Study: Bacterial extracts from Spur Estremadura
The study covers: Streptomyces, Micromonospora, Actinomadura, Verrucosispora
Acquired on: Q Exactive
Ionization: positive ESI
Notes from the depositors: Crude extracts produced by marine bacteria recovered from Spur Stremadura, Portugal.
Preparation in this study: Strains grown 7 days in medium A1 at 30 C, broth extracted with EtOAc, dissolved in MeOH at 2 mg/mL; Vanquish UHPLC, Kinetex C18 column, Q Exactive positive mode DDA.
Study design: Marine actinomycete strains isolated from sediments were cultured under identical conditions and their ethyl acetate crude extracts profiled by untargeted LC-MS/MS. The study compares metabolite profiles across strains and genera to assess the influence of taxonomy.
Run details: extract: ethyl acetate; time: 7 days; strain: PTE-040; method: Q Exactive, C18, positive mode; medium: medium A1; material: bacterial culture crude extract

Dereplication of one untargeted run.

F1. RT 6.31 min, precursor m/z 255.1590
81.070; 35.8 <C6H9+ (loss of C8H14O4)>
93.070; 40.7 <C7H9+ (loss of C7H14O4)>
95.086; 29.4 <C7H11+ (loss of C7H12O4)>
107.086; 53.2 <C8H11+ (loss of C6H12O4)>
123.117; 49.8 <C9H15+ (loss of C5H8O4)>
149.132; 52.9 <C11H17+ (loss of C3H6O4)>
163.148; 100.0 <C12H19+ (loss of C2H4O4)>
173.132; 30.0 <C13H17+ (loss of CH6O4)>
191.143; 99.5 <C13H19O+ (loss of CH2O2 + H2O)>
209.153; 32.2 <C13H21O2+ (loss of CH2O2)>
Ion formula C14H23O4+; adduct and structure open. Estimated probability 1.00.

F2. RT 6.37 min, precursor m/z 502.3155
84.045; 35.6 <C4H6NO+>
102.055; 39.6 <C4H8NO2+>
119.086; 73.1 <C9H11+>
133.065; 38.5 <C9H9O+>
171.117; 52.8 <C13H15+>
197.132; 39.1 <C15H17+>
211.148; 100.0 <C16H19+>
235.148; 25.5 <C18H19+>
253.159; 41.7 <C18H21O+>
502.313; 27.7 <C29H44NO6+ (precursor)>
Ion formula C29H44NO6+; adduct and structure open. Estimated probability 0.98.

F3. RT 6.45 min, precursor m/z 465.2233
136.039; 69.0 <C7H6NO2+>
154.050; 7.6 <C7H8NO3+>
164.034; 100.0 <C8H6NO3+>
182.045; 12.8 <C8H8NO4+>
191.081; 5.3 <C10H11N2O2+>
209.092; 17.0 <C10H13N2O3+>
219.076; 8.9 <C11H11N2O3+>
221.055; 3.5
237.087; 72.3 <C11H13N2O4+>
265.082; 34.7 <C12H13N2O5+>
Likely formula C23H32N2O8 ([M+H]+, ion C23H33N2O8+). Likely class: Benzene and substituted derivatives. Estimated probability 0.98.

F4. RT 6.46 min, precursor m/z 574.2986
142.047; 1.5 <C4H9NNaO3+>
312.143; 1.0 <C13H23NNaO6+>
327.156; 0.7
332.185; 0.6
366.153; 1.2 <C16H25NNaO7+>
384.163; 3.1 <C16H27NNaO8+ (loss of C13H18O)>
402.225; 0.7
446.215; 22.8 <C22H33NNaO7+ (loss of C7H12O2)>
556.288; 16.2 <C29H43NNaO8+ (loss of H2O)>
574.298; 100.0 <C29H45NNaO9+ (precursor)>
Likely formula C29H45NO9 ([M+Na]+, ion C29H45NNaO9+). Estimated probability 0.82.

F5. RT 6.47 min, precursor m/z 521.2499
121.101; 23.5
136.039; 66.8 <C7H6NO2+>
154.050; 11.8 <C7H8NO3+>
155.107; 41.5 <C9H15O2+>
164.034; 100.0 <C8H6NO3+>
169.122; 38.0
182.045; 20.5 <C8H8NO4+>
219.076; 45.4 <C11H11N2O3+>
247.071; 31.1 <C12H11N2O4+>
265.082; 11.3 <C12H13N2O5+>
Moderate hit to Antimycin A3, CCCCC1C(=O)OC(C)C(NC(=O)c2cccc(NC=O)c2O)C(=O)OC(C)C1OC(=O)CC(C)C; C26H36N2O9 as [M+H]+. The formula is firmer than the structure. Class: Benzenoids / Benzene and substituted derivatives.

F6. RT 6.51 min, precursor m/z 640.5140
132.102; 19.9 <C6H14NO2+>
253.179; 14.8 <C15H25O3+>
255.113; 10.8
309.279; 100.0 <C20H37O2+>
323.294; 21.3 <C21H39O2+>
340.248; 10.4 <C19H34NO4+>
358.259; 18.6 <C19H36NO5+>
396.347; 36.9 <C24H46NO3+>
622.504; 34.3 <C37H68NO6+ (loss of H2O)>
640.513; 67.7 <C37H70NO7+ (precursor)>
Likely formula C37H69NO7 ([M+H]+, ion C37H70NO7+). Likely class: Fatty Acyls. Estimated probability 0.85.

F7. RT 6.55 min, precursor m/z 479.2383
105.034; 12.2 <C7H5O+>
121.101; 8.1 <C9H13+>
136.039; 65.7 <C7H6NO2+>
154.050; 9.6 <C7H8NO3+>
164.034; 100.0 <C8H6NO3+>
182.045; 16.4 <C8H8NO4+>
209.092; 16.9 <C10H13N2O3+>
237.087; 78.5 <C11H13N2O4+>
265.082; 36.6 <C12H13N2O5+>
290.175; 14.7 <C17H24NO3+ (loss of C7H11NO5)>
Likely formula C24H34N2O8 ([M+H]+, ion C24H35N2O8+). Likely class: Benzene and substituted derivatives. Estimated probability 0.95.

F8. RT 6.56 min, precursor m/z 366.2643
105.070; 100.0 <C8H9+>
121.065; 6.0 <C8H9O+>
135.080; 4.9 <C9H11O+>
139.075; 6.1 <C8H11O2+>
149.132; 8.1 <C11H17+>
153.091; 6.3 <C9H13O2+>
173.132; 4.6 <C13H17+ (loss of C8H19NO4)>
191.143; 15.4 <C13H19O+ (loss of C8H17NO3)>
209.153; 14.3 <C13H21O2+ (loss of C8H15NO2)>
313.216; 14.0 <C21H29O2+ (loss of 2 H2O + NH3)>
Level 4: C21H36NO4+.

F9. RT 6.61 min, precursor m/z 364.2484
105.070; 83.4 <C8H9+>
111.044; 8.5 <C6H7O2+>
119.086; 5.6 <C9H11+>
161.132; 10.5 <C12H17+>
179.143; 6.8 <C12H19O+ (loss of C9H15NO3)>
194.045; 7.2 <C9H8NO4+ (loss of C12H26)>
197.153; 42.7 <C12H21O2+ (loss of C9H13NO2)>
207.138; 11.2 <C13H19O2+ (loss of C8H15NO2)>
225.148; 100.0 <C13H21O3+ (loss of C8H13NO)>
346.179; 11.2
Ion formula probably C21H34NO4+. This ion alone may not settle the call. Estimated probability 0.78.

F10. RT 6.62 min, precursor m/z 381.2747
100.076; 7.6 <C5H10NO+>
100.112; 9.6 <C6H14N+>
111.044; 13.2 <C6H7O2+>
128.071; 28.6 <C6H10NO2+>
157.086; 3.7
182.154; 18.1 <C11H20NO+ (loss of C10H17NO3)>
210.149; 100.0 <C12H20NO2+ (loss of C9H17NO2)>
225.196; 18.0 <C13H25N2O+ (loss of C8H12O3)>
256.190; 36.5 <C14H26NO3+ (loss of C7H11NO)>
340.357; 7.8
Likely formula C21H36N2O4 ([M+H]+, ion C21H37N2O4+). Estimated probability 0.72.
Candidates for C21H36N2O4 [M+H]+, with the chance of each: CCOC(=O)C1CC(N2CCC(N(C)C(=O)COC3CCCCC3)CC2)C1 (0.17); CC(=CC(C)(C)CN1CCOCC1)C(=O)N1CC(C(=O)O)CC(C(C)C)C1 (0.05); something else (0.78)

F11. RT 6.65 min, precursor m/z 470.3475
95.086; 9.2 <C7H11+>
121.065; 9.7 <C8H9O+>
139.075; 12.1 <C8H11O2+>
149.132; 17.8 <C11H17+>
153.091; 13.7 <C9H13O2+>
163.148; 10.6 <C12H19+>
173.133; 8.2 <C13H17+>
191.143; 27.8 <C13H19O+>
209.153; 100.0 <C13H21O2+>
227.164; 14.1 <C13H23O3+>
Ion formula C26H48NO6+; adduct and structure open. Estimated probability 0.95.

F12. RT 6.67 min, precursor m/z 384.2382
84.045; 30.5 <C4H6NO+>
93.070; 34.2 <C7H9+>
102.055; 34.6 <C4H8NO2+>
107.086; 39.7 <C8H11+>
115.076; 100.0 <C6H11O2+>
135.080; 97.7 <C9H11O+>
247.169; 51.5 <C16H23O2+ (loss of C4H11NO4)>
265.179; 24.3 <C16H25O3+ (loss of C4H9NO3)>
283.190; 60.3 <C16H27O4+ (loss of C4H7NO2)>
348.217; 70.6 <C20H30NO4+ (loss of 2 H2O)>
Ion formula C20H34NO6+; adduct and structure open. Estimated probability 1.00.

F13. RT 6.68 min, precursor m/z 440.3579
85.102; 23.2 <C6H13+>
89.060; 100.0 <C4H9O2+>
133.086; 49.5 <C6H13O3+>
140.034; 10.5
177.112; 17.9 <C8H17O4+>
222.112; 11.9
223.116; 15.8
229.216; 9.2 <C14H29O2+>
283.175; 15.5 <C12H27O7+ (loss of C10H23N)>
423.331; 28.3 <C22H47O7+ (loss of NH3)>
Likely formula C22H46O7 ([M+NH4]+, ion C22H50NO7+). Likely class: Organooxygen compounds. Estimated probability 0.96.
Candidates for C22H46O7 [M+NH4]+, with the chance of each: CCCCCCCCCCOCCOCCOCCOCCOCCOCCO (0.45); CC(C)CCCCCCCOCCOCCOCCOCCOCCOCCO (0.06); something else (0.49)

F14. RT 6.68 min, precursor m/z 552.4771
81.070; 4.0 <C6H9+>
95.086; 2.6
109.101; 3.6
130.159; 100.0 <C8H20N+>
135.117; 2.5
165.091; 30.5 <C10H13O2+>
205.122; 6.3 <C13H17O2+>
217.122; 10.9 <C14H17O2+>
423.325; 3.8
552.477; 3.6 <C37H62NO2+ (precursor)>
Ion formula probably C37H62NO2+. Estimated probability 0.59.

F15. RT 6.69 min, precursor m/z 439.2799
83.086; 6.3 <C6H11+>
100.112; 14.3 <C6H14N+>
140.034; 46.7 <C6H6NO3+>
169.049; 33.9 <C8H9O4+>
186.076; 5.8 <C8H12NO4+>
215.091; 8.7 <C10H15O5+>
222.112; 100.0 <C12H16NO3+>
225.196; 18.8 <C13H25N2O+>
268.154; 32.1 <C14H22NO4+ (loss of C9H17NO2)>
314.196; 38.2 <C16H28NO5+ (loss of C7H11NO)>
Ion formula probably C23H39N2O6+. May be an in-source fragment. Estimated probability 0.82.

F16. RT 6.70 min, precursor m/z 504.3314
93.070; 8.5 <C7H9+>
102.055; 8.5 <C4H8NO2+>
107.086; 9.0 <C8H11+>
115.076; 17.1 <C6H11O2+>
121.101; 100.0 <C9H13+>
133.101; 8.8 <C10H13+>
135.080; 17.7 <C9H11O+>
247.169; 9.8 <C16H23O2+>
283.190; 12.2 <C16H27O4+>
348.217; 14.2 <C20H30NO4+ (loss of C9H16O2)>
Ion formula C29H46NO6+; adduct and structure open. Estimated probability 0.98.

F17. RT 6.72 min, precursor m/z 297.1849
91.055; 100.0 <C7H7+>
95.086; 34.2 <C7H11+>
117.070; 99.1 <C9H9+ (loss of C11H16O2)>
141.070; 43.0 <C11H9+ (loss of C9H16O2)>
181.101; 46.0 <C14H13+ (loss of C6H12O2)>
185.060; 65.7 <C12H9O2+ (loss of C8H16)>
195.117; 63.3 <C15H15+ (loss of C5H10O2)>
223.112; 42.5 <C16H15O+ (loss of C4H10O)>
251.179; 76.7 <C19H23+ (loss of CH2O2)>
279.174; 41.3 <C20H23O+ (loss of H2O)>
Ion formula C20H25O2+; adduct and structure open. Estimated probability 1.00.

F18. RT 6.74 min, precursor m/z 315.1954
91.055; 63.0 <C7H7+>
117.070; 72.0 <C9H9+ (loss of C11H18O3)>
141.070; 30.0 <C11H9+ (loss of C9H18O3)>
181.101; 38.3 <C14H13+ (loss of C6H14O3)>
185.060; 100.0 <C12H9O2+ (loss of C8H18O)>
195.117; 31.2 <C15H15+ (loss of C5H12O3)>
209.096; 31.2
223.112; 26.8
251.179; 51.1 <C19H23+ (loss of CH2O2 + H2O)>
279.174; 34.3 <C20H23O+ (loss of 2 H2O)>
Ion formula C20H27O3+; adduct and structure open. Estimated probability 0.99.

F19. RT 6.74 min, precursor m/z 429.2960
116.107; 7.3 <C6H14NO+>
138.127; 4.6 <C9H16N+>
142.086; 12.2 <C7H12NO2+>
214.144; 16.0 <C11H20NO3+>
225.160; 7.8 <C12H21N2O2+>
243.170; 22.3 <C12H23N2O3+ (loss of C10H18O3)>
267.206; 5.7 <C15H27N2O2+ (loss of C7H14O4)>
297.217; 100.0 <C16H29N2O3+ (loss of C6H12O3)>
411.286; 4.7 <C22H39N2O5+ (loss of H2O)>
429.296; 56.1 <C22H41N2O6+ (precursor)>
Likely formula C22H40N2O6 ([M+H]+, ion C22H41N2O6+). Estimated probability 0.75.

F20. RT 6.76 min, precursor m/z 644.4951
87.044; 7.6 <C4H7O2+>
89.060; 100.0 <C4H9O2+>
105.034; 4.0 <C7H5O+>
131.070; 3.3
133.086; 79.2 <C6H13O3+>
177.112; 23.4 <C8H17O4+>
221.138; 3.7
415.252; 2.5
459.279; 24.2 <C20H43O11+ (loss of C12H27N)>
644.492; 4.1 <C32H70NO11+ (precursor)>
Likely formula C32H66O11 ([M+NH4]+, ion C32H70NO11+). Likely class: Organooxygen compounds. Estimated probability 0.90.
Candidates for C32H66O11 [M+NH4]+, with the chance of each: CCCCCCCCCCCCOCCOCCOCCOCCOCCOCCOCCOCCOCCOCCO (0.37); CC(C)CC(C)CC(CC(C)C)OCCOCCOCCOCCOCCOCCOCCOCCOCCOCCO (0.06); CCCCCCCCCCC(C)OCCOCCOCCOCCOCCOCCOCCOCCOCCOCCO (in silico) (0.04); something else (0.53)

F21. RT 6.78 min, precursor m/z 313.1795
91.055; 28.4 <C7H7+>
109.101; 10.7 <C8H13+>
117.070; 10.4 <C9H9+ (loss of C11H16O3)>
123.117; 7.1 <C9H15+ (loss of C11H10O3)>
149.023; 8.4 <C8H5O3+ (loss of C12H20)>
199.075; 90.3 <C13H11O2+ (loss of C7H14O)>
213.091; 7.0 <C14H13O2+ (loss of C6H12O)>
225.091; 13.0 <C15H13O2+ (loss of C5H12O)>
295.169; 10.4 <C20H23O2+ (loss of H2O)>
313.179; 100.0 <C20H25O3+ (precursor)>
Ion formula C20H25O3+; adduct and structure open. Estimated probability 1.00.

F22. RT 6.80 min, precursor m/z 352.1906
95.050; 5.1 <C6H7O+>
105.034; 100.0 <C7H5O+>
146.060; 15.3 <C9H8NO+>
222.091; 12.1 <C15H12NO+ (loss of C7H14O2)>
230.154; 3.9
334.179; 2.9
352.190; 48.8 <C22H26NO3+ (precursor)>
Ion formula C22H26NO3+; adduct and structure open. Estimated probability 1.00.

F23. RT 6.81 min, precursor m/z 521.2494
136.039; 31.6 <C7H6NO2+ (piece *c1cccc(NC=O)c1O)>
154.050; 4.2 <C7H8NO3+>
164.034; 25.9 <C8H6NO3+ (piece *C(=O)c1cccc(NC=O)c1O)>
182.045; 4.2 <C8H8NO4+>
191.081; 7.9 <C10H11N2O2+>
209.092; 3.1 <C10H13N2O3+>
219.076; 2.2 <C11H11N2O3+>
237.087; 100.0 <C11H13N2O4+>
247.071; 2.3 <C12H11N2O4+>
265.082; 50.2 <C12H13N2O5+>
[M+H]+, C26H36N2O9, CCCCC1C(=O)OC(C)C(NC(=O)c2cccc(NC=O)c2O)C(=O)OC(C)C1OC(=O)CC(C)C, Antimycin A3 [level 2]. Class: Benzenoids > Benzene and substituted derivatives.

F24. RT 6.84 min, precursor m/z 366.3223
85.102; 17.4 <C6H13+>
89.060; 100.0
107.071; 7.7 <C4H11O3+>
133.086; 45.2
151.096; 7.6 <C6H15O4+>
177.112; 12.7
195.123; 53.0 <C8H19O5+ (loss of C11H25N)>
321.185; 7.8
349.180; 8.9
349.295; 50.1 <C19H41O5+ (loss of NH3)>
Likely formula C19H40O5 ([M+NH4]+, ion C19H44NO5+). Likely class: Organooxygen compounds. Estimated probability 0.97.
Candidates for C19H40O5 [M+NH4]+, with the chance of each: 2-[2-[2-(2-undecoxyethoxy)ethoxy]ethoxy]ethanol, CCCCCCCCCCCOCCOCCOCCOCCO (0.49); something else (0.51)

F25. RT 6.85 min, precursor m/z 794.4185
81.034; 8.1 <C5H5O+>
85.065; 17.9 <C5H9O+>
109.029; 29.6 <C6H5O2+>
127.039; 100.0 <C6H7O3+>
197.081; 28.9 <C10H13O4+>
215.091; 19.8 <C10H15O5+>
285.133; 45.5 <C14H21O6+>
299.149; 25.8 <C15H23O6+>
373.185; 9.8 <C18H29O8+>
387.200; 9.0 <C19H31O8+>
Likely formula C37H60O17 ([M+NH4]+, ion C37H64NO17+). Estimated probability 0.93.

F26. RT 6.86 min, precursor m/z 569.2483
136.039; 33.9 <C7H6NO2+>
154.050; 4.1 <C7H8NO3+>
164.034; 31.7 <C8H6NO3+>
182.044; 5.7 <C8H8NO4+>
191.081; 7.0 <C10H11N2O2+>
209.092; 3.6
219.076; 2.6
237.087; 100.0 <C11H13N2O4+>
255.170; 4.8 <C13H23N2O3+>
265.082; 49.2 <C12H13N2O5+>
Ion formula C30H37N2O9+; adduct and structure open. Likely class: Benzene and substituted derivatives. Estimated probability 0.99.

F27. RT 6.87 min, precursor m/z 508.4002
95.086; 4.8 <C7H11+>
107.086; 3.7
131.086; 5.2 <C10H11+>
145.101; 5.6 <C11H13+>
149.132; 4.0 <C11H17+>
173.132; 3.7
191.143; 4.4 <C13H19O+>
201.164; 100.0 <C15H21+>
209.153; 22.6 <C13H21O2+>
219.174; 12.8 <C15H23O+>
Ion formula probably C30H54NO5+. Estimated probability 0.88.

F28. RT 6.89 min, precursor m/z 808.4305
85.065; 25.1 <C5H9O+>
109.029; 27.2 <C6H5O2+>
127.039; 100.0 <C6H7O3+>
183.065; 9.5 <C9H11O4+>
197.081; 25.8 <C10H13O4+>
215.091; 19.1 <C10H15O5+>
285.133; 37.6 <C14H21O6+>
299.149; 42.1 <C15H23O6+>
313.164; 8.9 <C16H25O6+>
387.201; 13.9 <C19H31O8+>
Likely formula C38H62O17 ([M+NH4]+, ion C38H66NO17+). Likely class: Saccharolipids. Estimated probability 0.93.

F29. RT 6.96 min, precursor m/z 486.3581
105.034; 24.9 <C7H5O+>
123.117; 17.1 <C9H15+>
135.117; 13.0 <C10H15+>
153.127; 16.5 <C10H17O+>
203.180; 19.2 <C15H23+>
253.158; 62.5 <C18H21O+>
269.153; 100.0 <C18H21O2+>
395.294; 19.4 <C27H39O2+ (loss of C3H9NO2)>
405.278; 57.6 <C28H37O2+ (loss of C2H11NO2)>
423.289; 76.9 <C28H39O3+ (loss of C2H9NO)>
Ion formula probably C30H48NO4+. This ion alone may not settle the call. Estimated probability 0.56.

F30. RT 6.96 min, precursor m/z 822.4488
85.065; 33.5 <C5H9O+>
109.029; 24.8 <C6H5O2+>
127.039; 100.0 <C6H7O3+>
197.081; 22.6 <C10H13O4+>
203.179; 12.4 <C15H23+>
211.096; 9.9 <C11H15O4+>
215.091; 15.7 <C10H15O5+>
285.133; 24.3 <C14H21O6+>
299.149; 49.6 <C15H23O6+>
313.164; 15.0 <C16H25O6+>
Likely formula C39H64O17 ([M+NH4]+, ion C39H68NO17+). Estimated probability 0.97.

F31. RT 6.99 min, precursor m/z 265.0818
136.039; 32.0 <C7H6NO2+ (loss of C5H7NO3)>
154.050; 4.4 <C7H8NO3+ (loss of C5H5NO2)>
164.034; 14.5 <C8H6NO3+ (loss of C4H7NO2)>
182.045; 2.6
191.081; 10.2 <C10H11N2O2+ (loss of C2H2O3)>
237.087; 100.0 <C11H13N2O4+ (loss of CO)>
265.081; 25.1 <C12H13N2O5+ (precursor)>
Ion formula C12H13N2O5+; adduct and structure open. May be an in-source fragment. Estimated probability 0.99.

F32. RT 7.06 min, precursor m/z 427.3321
95.086; 11.5 <C7H11+>
107.086; 3.9
109.101; 8.2 <C8H13+>
121.065; 30.6 <C8H9O+>
133.101; 5.6 <C10H13+>
138.091; 10.8 <C8H12NO+>
147.117; 6.1 <C11H15+>
161.132; 11.2 <C12H17+>
180.102; 68.7 <C10H14NO2+>
203.179; 100.0 <C15H23+>
Ion formula probably C27H43N2O2+. Estimated probability 0.65.

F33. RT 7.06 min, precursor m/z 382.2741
81.070; 6.5 <C6H9+>
95.086; 17.5 <C7H11+>
109.101; 13.6 <C8H13+>
121.065; 28.3 <C8H9O+>
133.101; 8.8 <C10H13+>
138.091; 7.3 <C8H12NO+>
147.117; 10.3 <C11H15+>
161.132; 14.9 <C12H17+>
180.102; 22.3 <C10H14NO2+>
203.179; 100.0 <C15H23+ (loss of C10H13NO2)>
Ion formula C25H36NO2+; adduct and structure open. Likely class: Prenol lipids. Estimated probability 0.96.

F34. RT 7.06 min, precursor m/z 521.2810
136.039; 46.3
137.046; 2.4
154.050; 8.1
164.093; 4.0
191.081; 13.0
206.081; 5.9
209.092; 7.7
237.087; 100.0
Unassigned.

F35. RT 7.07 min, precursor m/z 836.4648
85.065; 62.5 <C5H9O+>
109.029; 26.7 <C6H5O2+>
127.039; 100.0 <C6H7O3+>
197.081; 20.5 <C10H13O4+>
211.097; 19.4 <C11H15O4+>
215.092; 17.2 <C10H15O5+>
285.133; 20.7 <C14H21O6+>
299.148; 58.6 <C15H23O6+>
313.164; 45.6 <C16H25O6+>
401.218; 12.5 <C20H33O8+>
Likely formula C40H66O17 ([M+NH4]+, ion C40H70NO17+). Estimated probability 0.96.

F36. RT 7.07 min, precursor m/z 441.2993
81.070; 50.7 <C6H9+>
91.055; 43.2 <C7H7+>
109.101; 55.1 <C8H13+>
117.070; 22.0 <C9H9+>
123.117; 100.0 <C9H15+>
129.070; 27.1 <C10H9+>
133.101; 26.9 <C10H13+>
151.112; 22.9 <C10H15O+>
405.278; 24.1 <C28H37O2+ (loss of 2 H2O)>
423.289; 48.2 <C28H39O3+ (loss of H2O)>
Ion formula C28H41O4+; adduct and structure open. Estimated probability 0.96.

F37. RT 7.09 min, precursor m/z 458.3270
81.070; 35.4 <C6H9+>
91.055; 23.4 <C7H7+>
109.101; 36.9 <C8H13+>
123.117; 100.0 <C9H15+>
129.070; 15.5 <C10H9+>
133.101; 15.9 <C10H13+>
151.112; 21.3 <C10H15O+>
281.153; 30.2
405.279; 25.1 <C28H37O2+ (loss of 2 H2O + NH3)>
423.289; 66.8 <C28H39O3+ (loss of H2O + NH3)>
Ion formula C28H44NO4+; adduct and structure open. Estimated probability 0.94.

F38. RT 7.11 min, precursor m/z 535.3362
105.034; 13.7 <C7H5O+>
126.055; 3.2
136.039; 47.8 <C7H6NO2+>
154.050; 7.8 <C7H8NO3+>
160.076; 5.0 <C10H10NO+>
178.086; 6.3 <C10H12NO2+>
191.081; 12.0 <C10H11N2O2+>
206.081; 36.1 <C11H12NO3+>
209.092; 8.0 <C10H13N2O3+>
237.087; 100.0 <C11H13N2O4+>
Ion formula C29H47N2O7+; adduct and structure open. Estimated probability 0.97.
